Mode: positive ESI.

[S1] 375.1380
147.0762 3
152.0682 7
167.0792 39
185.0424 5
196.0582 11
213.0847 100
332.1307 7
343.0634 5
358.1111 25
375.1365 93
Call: Ion C13H24N2NaO9+, likely [M+Na]+ of C13H24N2O9; structure open. Retention time: 0.9 min.
Peak assignments: 152.0682: C6H11NNaO2+; 167.0792: C6H12N2NaO2+; 185.0424: C6H10NaO5+; 196.0582: C7H11NNaO4+; 213.0847: C7H14N2NaO4+; 358.1111: C13H21NNaO9+; 375.1365: precursor
Candidates for C13H24N2O9 [M+Na]+, with the chance of each: NC(=O)NCCCCC(OC1OC(CO)C(O)C(O)C1O)C(=O)O (in silico) 14%; not listed 86%

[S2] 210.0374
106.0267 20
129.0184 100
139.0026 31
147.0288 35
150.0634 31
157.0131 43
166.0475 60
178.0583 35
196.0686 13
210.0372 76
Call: Ion formula C7H9NNaO5+; adduct and structure open. Likely class: Carboxylic acids and derivatives. This ion alone may not settle the call. Retention time: 0.9 min.
Peak assignments: 106.0267: C4H5NNaO+; 129.0184: C5H5O4+; 147.0288: C5H7O5+; 157.0131: C6H5O5+; 166.0475: C6H9NNaO3+; 210.0372: precursor

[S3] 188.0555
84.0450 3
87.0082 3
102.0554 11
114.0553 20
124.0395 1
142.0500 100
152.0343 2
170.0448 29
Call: Ion formula C7H10NO5+; adduct and structure open. Likely class: Carboxylic acids and derivatives. Retention time: 0.9 min.
Peak assignments: 102.0554: C4H8NO2+; 114.0553: C5H8NO2+; 142.0500: C6H8NO3+; 170.0448: C7H8NO4+
Candidates for C7H9NO5 [M+H]+, with the chance of each: Macpca, O=C(O)CC(=O)NC1(C(=O)O)CC1 22%; not listed 78%

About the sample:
Source: Stachytarpheta cayennensis
Mass spectrometer: Q Exactive
This injection: extract: methanol-water (4:1); material: plant; method: C18 reverse phase, positive mode, Q Exactive; latitude and longitude as deposited: 21.63 N, 158.04 W
Project: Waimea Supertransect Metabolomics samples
